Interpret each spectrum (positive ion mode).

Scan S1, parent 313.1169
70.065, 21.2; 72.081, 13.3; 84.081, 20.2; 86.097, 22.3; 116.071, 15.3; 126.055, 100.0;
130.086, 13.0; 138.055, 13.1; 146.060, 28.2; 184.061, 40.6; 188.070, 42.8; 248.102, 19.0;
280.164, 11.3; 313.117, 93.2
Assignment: Ion C17H17N2O4+, likely [M+H]+ of C17H16N2O4; structure open. RT = 2.3 min.
Structure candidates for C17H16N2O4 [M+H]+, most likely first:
- Calipyridone C, Cc1cc(O)cc(=O)n1C(Cc1c[nH]c2ccccc12)C(=O)O, p=0.50
- 2-(2,6-dihydroxyanilino)-3-(1H-indol-3-yl)propanoic acid, O=C(O)C(Cc1c[nH]c2ccccc12)Nc1c(O)cccc1O, p=0.03
- other, p=0.47
Peaks:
- 70.065: C4H8N+
- 72.081: C4H10N+
- 84.081: C5H10N+
- 116.071: C5H10NO2+
- 126.055: C6H8NO2+
- 138.055: C7H8NO2+
- 146.060: C9H8NO+
- 184.061: C8H10NO4+
- 188.070: C11H10NO2+
- 313.117: precursor

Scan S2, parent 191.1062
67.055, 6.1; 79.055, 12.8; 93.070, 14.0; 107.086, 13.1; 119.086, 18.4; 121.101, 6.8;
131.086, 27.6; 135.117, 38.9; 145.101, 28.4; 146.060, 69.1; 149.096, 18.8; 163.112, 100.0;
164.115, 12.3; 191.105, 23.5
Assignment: Ion formula C12H15O2+; adduct and structure open. RT = 2.2 min.
Peaks:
- 79.055: C6H7+
- 93.070: C7H9+ loss of C5H6O2
- 107.086: C8H11+ loss of C4H4O2
- 119.086: C9H11+ loss of C3H4O2
- 131.086: C10H11+ loss of C2H4O2
- 135.117: C10H15+ loss of C2O2
- 145.101: C11H13+ loss of CH2O2
- 149.096: C10H13O+ loss of C2H2O
- 163.112: C11H15O+ loss of CO
- 191.105: precursor

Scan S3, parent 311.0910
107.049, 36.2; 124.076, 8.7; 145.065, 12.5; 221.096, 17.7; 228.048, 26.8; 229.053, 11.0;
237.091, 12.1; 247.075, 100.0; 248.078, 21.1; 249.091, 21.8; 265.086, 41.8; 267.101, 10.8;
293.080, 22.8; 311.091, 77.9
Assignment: Ion formula C18H15O5+; adduct and structure open. RT = 2.7 min.
Peaks:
- 107.049: C7H7O+
- 145.065: C10H9O+
- 221.096: C16H13O+ loss of C2H2O4
- 237.091: C16H13O2+ loss of C2H2O3
- 247.075: C17H11O2+ loss of CH2O2 + H2O
- 249.091: C17H13O2+ loss of CH2O3
- 265.086: C17H13O3+ loss of CH2O2
- 267.101: C17H15O3+ loss of CO2
- 293.080: C18H13O4+ loss of H2O
- 311.091: precursor

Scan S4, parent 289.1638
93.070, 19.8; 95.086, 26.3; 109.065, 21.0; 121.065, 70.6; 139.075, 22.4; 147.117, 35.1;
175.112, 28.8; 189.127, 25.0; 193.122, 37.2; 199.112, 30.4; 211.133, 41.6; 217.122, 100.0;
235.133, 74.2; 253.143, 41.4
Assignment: Ion C14H25O6+, likely [M+H]+ of C14H24O6; structure open. RT = 2.7 min.
Structure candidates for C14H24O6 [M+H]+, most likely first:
- 3,10-dihydroxy-4,9-dimethyldodec-6-enedioic acid, CC(CC=CCC(C)C(O)CC(=O)O)C(O)CC(=O)O, p=0.30
- other, p=0.70
Peaks:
- 93.070: C7H9+
- 95.086: C7H11+
- 109.065: C7H9O+
- 121.065: C8H9O+
- 139.075: C8H11O2+
- 147.117: C11H15+
- 175.112: C12H15O+
- 189.127: C13H17O+
- 193.122: C12H17O2+ loss of C2H8O4
- 199.112: C14H15O+ loss of H10O5
- 211.133: C12H19O3+ loss of C2H6O3
- 217.122: C14H17O2+ loss of H8O4
- 235.133: C14H19O3+ loss of 3 H2O
- 253.143: C14H21O4+ loss of 2 H2O

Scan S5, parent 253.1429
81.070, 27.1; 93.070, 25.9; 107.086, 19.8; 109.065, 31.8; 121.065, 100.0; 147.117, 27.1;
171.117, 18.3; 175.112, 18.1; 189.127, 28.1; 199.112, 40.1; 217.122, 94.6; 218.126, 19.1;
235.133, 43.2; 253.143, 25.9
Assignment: Ion formula C14H21O4+; adduct and structure open. May be an in-source fragment of S4. RT = 2.7 min.
Peaks:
- 81.070: C6H9+
- 93.070: C7H9+
- 107.086: C8H11+
- 109.065: C7H9O+
- 121.065: C8H9O+
- 147.117: C11H15+
- 171.117: C13H15+ loss of CH6O4
- 175.112: C12H15O+ loss of C2H6O3
- 189.127: C13H17O+ loss of CH2O2 + H2O
- 199.112: C14H15O+ loss of 3 H2O
- 217.122: C14H17O2+ loss of 2 H2O
- 235.133: C14H19O3+ loss of H2O
- 253.143: precursor

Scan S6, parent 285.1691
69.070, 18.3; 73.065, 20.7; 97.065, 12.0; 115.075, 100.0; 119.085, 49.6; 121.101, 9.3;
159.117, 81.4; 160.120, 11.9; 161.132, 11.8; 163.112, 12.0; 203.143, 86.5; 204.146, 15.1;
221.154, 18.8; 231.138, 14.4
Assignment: Ion formula C15H25O5+; adduct and structure open. RT = 2.5 min.
Peaks:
- 69.070: C5H9+
- 73.065: C4H9O+
- 97.065: C6H9O+
- 115.075: C6H11O2+
- 119.085: C9H11+
- 159.117: C12H15+
- 161.132: C12H17+
- 163.112: C11H15O+
- 203.143: C14H19O+ loss of CH6O4
- 221.154: C14H21O2+ loss of CH2O2 + H2O
- 231.138: C15H19O2+ loss of 3 H2O

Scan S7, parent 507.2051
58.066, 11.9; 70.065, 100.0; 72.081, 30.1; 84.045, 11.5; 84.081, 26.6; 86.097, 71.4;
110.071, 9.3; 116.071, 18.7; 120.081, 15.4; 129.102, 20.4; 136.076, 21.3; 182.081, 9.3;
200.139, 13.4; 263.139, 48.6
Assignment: Ion C23H31N4O9+, likely [M+H]+ of C23H30N4O9; structure open. RT = 2.1 min.
Structure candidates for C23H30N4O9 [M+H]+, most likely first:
- NC(CC(=O)O)C(=O)NC(CCC(=O)O)C(=O)N1CCCC1C(=O)NC(Cc1ccccc1)C(=O)O (in silico), p=0.19
- NC(CCC(=O)O)C(=O)NC(CC(=O)O)C(=O)N1CCCC1C(=O)NC(Cc1ccccc1)C(=O)O (in silico), p=0.03
- other, p=0.78
Peaks:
- 58.066: C3H8N+
- 70.065: C4H8N+
- 72.081: C4H10N+
- 84.045: C4H6NO+
- 84.081: C5H10N+
- 86.097: C5H12N+
- 110.071: C5H8N3+
- 116.071: C5H10NO2+
- 120.081: C8H10N+
- 129.102: C6H13N2O+
- 136.076: C8H10NO+
- 182.081: C9H12NO3+
- 200.139: C9H18N3O2+
- 263.139: C14H19N2O3+

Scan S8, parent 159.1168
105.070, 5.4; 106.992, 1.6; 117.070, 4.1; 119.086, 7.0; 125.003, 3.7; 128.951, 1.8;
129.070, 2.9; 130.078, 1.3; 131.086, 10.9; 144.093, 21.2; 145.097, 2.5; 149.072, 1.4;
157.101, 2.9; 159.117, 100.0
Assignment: Ion formula C12H15+; adduct and structure open. RT = 2.5 min.
Peaks:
- 105.070: C8H9+ loss of C4H6
- 117.070: C9H9+ loss of C3H6
- 119.086: C9H11+ loss of C3H4
- 129.070: C10H9+ loss of C2H6
- 131.086: C10H11+ loss of C2H4
- 144.093: C11H12+•
- 159.117: precursor

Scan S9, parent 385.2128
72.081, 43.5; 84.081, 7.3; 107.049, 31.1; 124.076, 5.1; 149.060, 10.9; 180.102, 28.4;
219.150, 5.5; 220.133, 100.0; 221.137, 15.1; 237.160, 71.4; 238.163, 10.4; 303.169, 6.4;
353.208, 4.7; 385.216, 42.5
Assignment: Ion formula C22H29N2O4+; adduct and structure open. RT = 2.7 min.
Peaks:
- 72.081: C4H10N+
- 84.081: C5H10N+
- 107.049: C7H7O+
- 124.076: C7H10NO+
- 149.060: C9H9O2+
- 180.102: C10H14NO2+
- 219.150: C13H19N2O+
- 220.133: C13H18NO2+
- 237.160: C13H21N2O2+
- 303.169: C17H23N2O3+ loss of C5H6O
- 385.216: precursor

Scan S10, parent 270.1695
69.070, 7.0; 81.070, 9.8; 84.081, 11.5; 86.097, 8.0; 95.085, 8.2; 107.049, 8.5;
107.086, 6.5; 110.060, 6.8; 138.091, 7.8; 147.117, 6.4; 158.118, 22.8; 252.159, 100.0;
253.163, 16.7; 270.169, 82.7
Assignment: Ion formula C14H24NO4+; adduct and structure open. RT = 2.6 min.
Peaks:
- 69.070: C5H9+
- 81.070: C6H9+
- 84.081: C5H10N+
- 86.097: C5H12N+
- 95.085: C7H11+
- 107.049: C7H7O+
- 107.086: C8H11+
- 110.060: C6H8NO+
- 138.091: C8H12NO+
- 147.117: C11H15+
- 158.118: C8H16NO2+
- 252.159: C14H22NO3+ loss of H2O
- 270.169: precursor

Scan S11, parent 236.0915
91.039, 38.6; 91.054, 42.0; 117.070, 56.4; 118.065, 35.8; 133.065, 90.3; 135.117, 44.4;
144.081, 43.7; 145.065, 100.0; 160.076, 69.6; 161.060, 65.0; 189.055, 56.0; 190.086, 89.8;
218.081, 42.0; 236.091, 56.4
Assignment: Ion C12H14NO4+, likely [M+H]+ of C12H13NO4; structure open. RT = 2.2 min.
Peaks:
- 91.039: C3H7O3+
- 91.054: C7H7+
- 117.070: C9H9+
- 118.065: C8H8N+
- 133.065: C9H9O+
- 144.081: C10H10N+ loss of C2H4O4
- 145.065: C10H9O+ loss of C2H5NO3
- 160.076: C10H10NO+ loss of C2H4O3
- 161.060: C10H9O2+ loss of C2H5NO2
- 189.055: C11H9O3+ loss of CH5NO
- 190.086: C11H12NO2+ loss of CH2O2
- 218.081: C12H12NO3+ loss of H2O
- 236.091: precursor

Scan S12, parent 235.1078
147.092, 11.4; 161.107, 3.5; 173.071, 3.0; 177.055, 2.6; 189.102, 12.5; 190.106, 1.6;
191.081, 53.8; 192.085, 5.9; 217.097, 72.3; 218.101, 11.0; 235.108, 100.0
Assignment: Ion formula C12H15N2O3+; adduct and structure open. RT = 2.4 min.
Peaks:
- 147.092: C9H11N2+ loss of C3H4O3
- 161.107: C10H13N2+ loss of C2H2O3
- 173.071: C10H9N2O+ loss of C2H6O2
- 189.102: C11H13N2O+ loss of CH2O2
- 191.081: C10H11N2O2+ loss of C2H4O
- 217.097: C12H13N2O2+ loss of H2O
- 235.108: precursor

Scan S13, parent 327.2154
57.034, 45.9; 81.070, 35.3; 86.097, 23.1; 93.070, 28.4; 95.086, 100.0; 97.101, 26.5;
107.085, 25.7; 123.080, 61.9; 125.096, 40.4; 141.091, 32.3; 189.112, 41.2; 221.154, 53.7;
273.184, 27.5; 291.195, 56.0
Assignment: Precursor ion composition C18H31O5+; no structure assigned. RT = 2.6 min.
Peaks:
- 57.034: C3H5O+
- 81.070: C6H9+
- 93.070: C7H9+
- 95.086: C7H11+
- 97.101: C7H13+
- 107.085: C8H11+
- 123.080: C8H11O+
- 125.096: C8H13O+
- 141.091: C8H13O2+
- 189.112: C9H17O4+
- 221.154: C14H21O2+
- 273.184: C18H25O2+ loss of 3 H2O
- 291.195: C18H27O3+ loss of 2 H2O

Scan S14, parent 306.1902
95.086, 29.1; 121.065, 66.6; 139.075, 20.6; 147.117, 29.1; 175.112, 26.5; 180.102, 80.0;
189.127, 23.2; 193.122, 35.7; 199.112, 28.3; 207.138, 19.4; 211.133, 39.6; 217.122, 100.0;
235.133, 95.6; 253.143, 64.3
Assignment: Ion C14H28NO6+, likely [M+NH4]+ of C14H24O6; structure open. RT = 2.7 min.
Structure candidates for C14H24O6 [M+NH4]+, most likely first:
- 3,10-dihydroxy-4,9-dimethyldodec-6-enedioic acid, CC(CC=CCC(C)C(O)CC(=O)O)C(O)CC(=O)O, p=0.29
- other, p=0.71
Peaks:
- 95.086: C7H11+
- 121.065: C8H9O+
- 139.075: C8H11O2+
- 147.117: C11H15+
- 175.112: C12H15O+
- 189.127: C13H17O+
- 193.122: C12H17O2+
- 207.138: C13H19O2+ loss of CH9NO4
- 211.133: C12H19O3+ loss of C2H9NO3
- 217.122: C14H17O2+ loss of H11NO4
- 235.133: C14H19O3+ loss of H9NO3
- 253.143: C14H21O4+ loss of 2 H2O + NH3

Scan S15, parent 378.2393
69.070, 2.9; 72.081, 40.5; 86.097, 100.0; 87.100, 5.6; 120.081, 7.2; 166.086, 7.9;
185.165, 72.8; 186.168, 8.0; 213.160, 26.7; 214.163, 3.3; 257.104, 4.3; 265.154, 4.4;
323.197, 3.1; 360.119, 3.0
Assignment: Ion C20H32N3O4+, likely [M+H]+ of C20H31N3O4; structure open. Likely class: Polypeptides. RT = 2.6 min.
Structure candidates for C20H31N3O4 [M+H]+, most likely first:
- Ile-Val-Phe, CCC(C)C(N)C(=O)NC(C(=O)NC(Cc1ccccc1)C(=O)O)C(C)C, p=0.44
- Leu-Val-Phe, CC(C)CC(N)C(=O)NC(C(=O)NC(Cc1ccccc1)C(=O)O)C(C)C, p=0.04
- Val-Ile-Phe, CCC(C)C(NC(=O)C(N)C(C)C)C(=O)NC(Cc1ccccc1)C(=O)O, p=0.03
- other, p=0.49
Peaks:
- 72.081: C4H10N+
- 86.097: C5H12N+
- 120.081: C8H10N+
- 166.086: C9H12NO2+
- 185.165: C10H21N2O+
- 213.160: C11H21N2O2+
- 265.154: C14H21N2O3+

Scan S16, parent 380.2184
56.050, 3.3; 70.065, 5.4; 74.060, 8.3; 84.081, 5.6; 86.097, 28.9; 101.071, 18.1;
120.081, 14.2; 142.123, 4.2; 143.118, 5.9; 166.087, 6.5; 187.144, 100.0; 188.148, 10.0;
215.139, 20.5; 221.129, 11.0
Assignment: Ion C19H30N3O5+, likely [M+H]+ of C19H29N3O5; structure open. Likely class: Polypeptides. RT = 2.5 min.
Structure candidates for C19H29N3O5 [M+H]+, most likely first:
- Thr-Ile-Phe, CCC(C)C(NC(=O)C(N)C(C)O)C(=O)NC(Cc1ccccc1)C(=O)O, p=0.44
- Thr-Leu-Phe, CC(C)CC(NC(=O)C(N)C(C)O)C(=O)NC(Cc1ccccc1)C(=O)O, p=0.07
- other, p=0.49
Peaks:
- 70.065: C4H8N+
- 74.060: C3H8NO+
- 84.081: C5H10N+
- 86.097: C5H12N+
- 101.071: C4H9N2O+
- 120.081: C8H10N+
- 142.123: C8H16NO+
- 143.118: C7H15N2O+
- 166.087: C9H12NO2+
- 187.144: C9H19N2O2+
- 215.139: C10H19N2O3+
- 221.129: C12H17N2O2+

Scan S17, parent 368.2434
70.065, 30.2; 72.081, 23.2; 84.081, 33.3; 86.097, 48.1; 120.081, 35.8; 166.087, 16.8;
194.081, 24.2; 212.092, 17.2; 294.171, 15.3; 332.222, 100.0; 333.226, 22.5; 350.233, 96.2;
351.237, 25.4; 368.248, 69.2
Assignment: Unassigned. RT = 2.6 min

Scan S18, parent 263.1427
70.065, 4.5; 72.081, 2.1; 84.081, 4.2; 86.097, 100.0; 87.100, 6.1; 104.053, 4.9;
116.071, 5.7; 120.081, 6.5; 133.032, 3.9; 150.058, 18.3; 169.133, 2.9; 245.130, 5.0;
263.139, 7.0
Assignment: Ion formula C11H23N2O3S+; adduct and structure open. RT = 2.1 min.
Peaks:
- 70.065: C4H8N+
- 84.081: C5H10N+
- 86.097: C5H12N+
- 104.053: C4H10NS+
- 116.071: C5H10NO2+
- 120.081: C8H10N+
- 150.058: C5H12NO2S+

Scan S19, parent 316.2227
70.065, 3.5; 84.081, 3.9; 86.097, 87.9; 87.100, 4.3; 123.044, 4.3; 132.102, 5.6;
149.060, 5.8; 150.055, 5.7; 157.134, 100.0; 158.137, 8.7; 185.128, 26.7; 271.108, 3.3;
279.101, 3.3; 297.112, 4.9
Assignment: Ion C15H30N3O4+, likely [M+H]+ of C15H29N3O4; structure open. RT = 2.2 min.
Structure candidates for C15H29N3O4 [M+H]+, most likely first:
- Ala-Ile-Ile, CCC(C)C(NC(=O)C(NC(=O)C(C)N)C(C)CC)C(=O)O, p=0.08
- Ala-Ile-Leu, CCC(C)C(NC(=O)C(C)N)C(=O)NC(CC(C)C)C(=O)O, p=0.06
- Ala-Leu-Ile, CCC(C)C(NC(=O)C(CC(C)C)NC(=O)C(C)N)C(=O)O, p=0.05
- Ala-Leu-Leu, CC(C)CC(NC(=O)C(CC(C)C)NC(=O)C(C)N)C(=O)O, p=0.03
- other, p=0.78
Peaks:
- 86.097: C5H12N+
- 123.044: C7H7O2+
- 132.102: C6H14NO2+
- 149.060: C9H9O2+
- 150.055: C8H8NO2+
- 157.134: C8H17N2O+
- 185.128: C9H17N2O2+

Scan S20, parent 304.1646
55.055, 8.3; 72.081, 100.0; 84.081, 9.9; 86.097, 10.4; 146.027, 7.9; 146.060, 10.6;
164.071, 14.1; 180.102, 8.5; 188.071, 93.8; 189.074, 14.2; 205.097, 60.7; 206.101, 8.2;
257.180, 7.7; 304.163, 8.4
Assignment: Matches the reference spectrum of Val-trp. Formula C16H21N3O3, ion [M+H]+, structure c1[nH]c2ccccc2c1CC(NC(=O)C(N)C(C)C)C(=O)O. (Carboxylic acids and derivatives). RT = 2.4 min.
Peaks:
- 55.055: C4H7+
- 72.081: C4H10N+ valine immonium
- 84.081: C5H10N+
- 86.097: C5H12N+
- 146.060: C9H8NO+
- 180.102: C10H14NO2+
- 188.071: C11H10NO2+
- 205.097: C11H13N2O2+ loss of C5H9NO
- 304.163: precursor

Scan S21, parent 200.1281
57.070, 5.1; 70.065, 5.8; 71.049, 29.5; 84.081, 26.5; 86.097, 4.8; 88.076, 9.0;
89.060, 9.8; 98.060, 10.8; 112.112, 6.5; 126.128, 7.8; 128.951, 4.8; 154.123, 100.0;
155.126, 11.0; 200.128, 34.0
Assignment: Ion formula C10H18NO3+; adduct and structure open. RT = 2.5 min.
Structure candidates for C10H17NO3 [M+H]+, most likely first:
- CC(C)CC1=NC(C)(C(C)O)OC1=O, p=0.16
- other, p=0.84
Peaks:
- 57.070: C4H9+
- 70.065: C4H8N+
- 71.049: C4H7O+
- 84.081: C5H10N+
- 86.097: C5H12N+
- 88.076: C4H10NO+
- 89.060: C4H9O2+
- 98.060: C5H8NO+
- 112.112: C7H14N+ loss of C3H4O3
- 126.128: C8H16N+ loss of C2H2O3
- 154.123: C9H16NO+ loss of CH2O2
- 200.128: precursor

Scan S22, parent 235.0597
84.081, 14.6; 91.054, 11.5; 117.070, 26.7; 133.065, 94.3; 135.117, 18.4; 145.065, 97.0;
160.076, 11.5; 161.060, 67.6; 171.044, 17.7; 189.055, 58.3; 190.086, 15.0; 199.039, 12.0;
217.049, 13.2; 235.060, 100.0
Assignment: Ion C12H11O5+; neutral C12H10O5, RDBE 8; structure open. RT = 2.3 min.
Peaks:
- 91.054: C7H7+
- 117.070: C9H9+
- 133.065: C9H9O+
- 145.065: C10H9O+ loss of C2H2O4
- 161.060: C10H9O2+ loss of C2H2O3
- 171.044: C11H7O2+ loss of CH2O2 + H2O
- 189.055: C11H9O3+ loss of CH2O2
- 199.039: C12H7O3+ loss of 2 H2O
- 217.049: C12H9O4+ loss of H2O
- 235.060: precursor

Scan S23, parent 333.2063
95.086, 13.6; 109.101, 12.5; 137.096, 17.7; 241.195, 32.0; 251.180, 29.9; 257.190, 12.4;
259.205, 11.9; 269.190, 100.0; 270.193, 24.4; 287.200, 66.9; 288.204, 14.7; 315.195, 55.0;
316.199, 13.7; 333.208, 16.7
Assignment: Ion C20H29O4+, likely [M+H]+ of C20H28O4; structure open. RT = 2.7 min.
Peaks:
- 95.086: C7H11+
- 109.101: C8H13+
- 137.096: C9H13O+
- 241.195: C18H25+ loss of C2H4O4
- 251.180: C19H23+ loss of CH6O4
- 257.190: C18H25O+ loss of C2H4O3
- 259.205: C18H27O+ loss of C2H2O3
- 269.190: C19H25O+ loss of CH2O2 + H2O
- 287.200: C19H27O2+ loss of CH2O2
- 315.195: C20H27O3+ loss of H2O
- 333.208: precursor

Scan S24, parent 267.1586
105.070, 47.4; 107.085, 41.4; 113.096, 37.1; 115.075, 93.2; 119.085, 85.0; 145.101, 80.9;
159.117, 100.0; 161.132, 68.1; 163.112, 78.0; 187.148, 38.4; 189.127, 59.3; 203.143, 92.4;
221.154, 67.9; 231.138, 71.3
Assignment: Ion formula C15H23O4+; adduct and structure open. RT = 2.5 min.
Peaks:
- 105.070: C8H9+
- 107.085: C8H11+
- 113.096: C7H13O+
- 115.075: C6H11O2+
- 119.085: C9H11+
- 145.101: C11H13+
- 159.117: C12H15+
- 161.132: C12H17+
- 163.112: C11H15O+
- 187.148: C14H19+ loss of CH4O4
- 189.127: C13H17O+ loss of C2H6O3
- 203.143: C14H19O+ loss of CH2O2 + H2O
- 221.154: C14H21O2+ loss of CH2O2
- 231.138: C15H19O2+ loss of 2 H2O

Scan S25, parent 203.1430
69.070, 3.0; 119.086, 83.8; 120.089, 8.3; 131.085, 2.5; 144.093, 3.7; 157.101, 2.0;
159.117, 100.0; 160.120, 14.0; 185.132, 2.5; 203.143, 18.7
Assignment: Ion formula C14H19O+; adduct and structure open. May be an in-source fragment. RT = 2.5 min.
Peaks:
- 119.086: C9H11+ loss of C5H8O
- 159.117: C12H15+ loss of C2H4O
- 203.143: precursor

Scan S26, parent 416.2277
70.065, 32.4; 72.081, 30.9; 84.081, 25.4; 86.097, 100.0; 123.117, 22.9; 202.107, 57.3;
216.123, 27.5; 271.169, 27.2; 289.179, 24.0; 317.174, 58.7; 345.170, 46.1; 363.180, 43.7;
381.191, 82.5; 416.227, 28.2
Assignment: Ion formula C20H34NO8+; adduct and structure open. RT = 2.2 min.
Peaks:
- 123.117: C9H15+
- 202.107: C9H16NO4+
- 216.123: C10H18NO4+
- 271.169: C18H23O2+
- 289.179: C18H25O3+
- 317.174: C19H25O4+ loss of CH9NO4
- 345.170: C20H25O5+ loss of H9NO3
- 363.180: C20H27O6+ loss of 2 H2O + NH3
- 381.191: C20H29O7+ loss of H2O + NH3
- 416.227: precursor

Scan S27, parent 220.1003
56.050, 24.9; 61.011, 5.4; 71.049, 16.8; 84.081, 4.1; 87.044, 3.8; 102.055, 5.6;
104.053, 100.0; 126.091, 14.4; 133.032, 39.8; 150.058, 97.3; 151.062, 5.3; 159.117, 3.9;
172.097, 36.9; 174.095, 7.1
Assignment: Level 2: Met-C4:0 | C9H17NO3S | [M+H]+ | CCCC(=O)NC(CCSC)C(=O)O. RT = 2.3 min.
Peaks:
- 56.050: C3H6N+
- 61.011: C2H5S+
- 71.049: C4H7O+
- 102.055: C4H8NO2+
- 104.053: C4H10NS+
- 126.091: C7H12NO+ loss of C2H6O2S
- 133.032: C5H9O2S+ loss of C4H9NO
- 150.058: C5H12NO2S+ loss of C4H6O
- 172.097: C8H14NO3+ loss of CH4S
- 174.095: C8H16NOS+ loss of CH2O2

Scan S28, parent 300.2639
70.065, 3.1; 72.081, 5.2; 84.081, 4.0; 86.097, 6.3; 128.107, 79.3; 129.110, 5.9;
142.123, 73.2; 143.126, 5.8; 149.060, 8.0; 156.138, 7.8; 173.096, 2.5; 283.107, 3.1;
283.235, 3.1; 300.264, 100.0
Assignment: Level 4: C16H33N3O2 | [M+H]+. RT = 2.1 min.
Peaks:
- 72.081: C4H10N+
- 84.081: C5H10N+
- 86.097: C5H12N+
- 128.107: C7H14NO+
- 142.123: C8H16NO+
- 149.060: C9H9O2+
- 156.138: C9H18NO+
- 300.264: precursor

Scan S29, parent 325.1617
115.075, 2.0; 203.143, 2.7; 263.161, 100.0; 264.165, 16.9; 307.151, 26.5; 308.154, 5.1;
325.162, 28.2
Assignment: Ion C15H26NaO6+, likely [M+Na]+ of C15H26O6; structure open. RT = 2.5 min.
Peaks:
- 263.161: C14H24NaO3+ loss of CH2O3
- 307.151: C15H24NaO5+ loss of H2O
- 325.162: precursor

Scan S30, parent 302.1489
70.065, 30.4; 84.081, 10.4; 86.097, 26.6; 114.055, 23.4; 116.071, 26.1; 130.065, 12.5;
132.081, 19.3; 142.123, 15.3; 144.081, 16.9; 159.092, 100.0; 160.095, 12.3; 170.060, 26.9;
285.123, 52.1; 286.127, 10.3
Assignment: trp-pro, NC(Cc1c[nH]c2ccccc12)C(=O)N1CCCC1C(=O)O or a close isomer (C16H19N3O3, [M+H]+). Likely class: Carboxylic acids and derivatives. RT = 2.1 min.
Structure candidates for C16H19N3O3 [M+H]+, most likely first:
- trp-pro, NC(Cc1c[nH]c2ccccc12)C(=O)N1CCCC1C(=O)O, p=0.90
- other, p=0.10
Peaks:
- 70.065: C4H8N+
- 84.081: C5H10N+
- 86.097: C5H12N+
- 114.055: C5H8NO2+
- 116.071: C5H10NO2+
- 130.065: C9H8N+
- 132.081: C9H10N+
- 142.123: C8H16NO+
- 144.081: C10H10N+
- 159.092: C10H11N2+
- 170.060: C11H8NO+
- 285.123: C16H17N2O3+ loss of NH3

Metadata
Species: Mus musculus
Acquired on: Q Exactive
Preparation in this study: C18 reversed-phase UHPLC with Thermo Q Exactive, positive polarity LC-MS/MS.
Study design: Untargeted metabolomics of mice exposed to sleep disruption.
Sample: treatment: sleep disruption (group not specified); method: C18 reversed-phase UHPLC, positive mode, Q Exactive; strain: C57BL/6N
Title: ONR MouseStudy
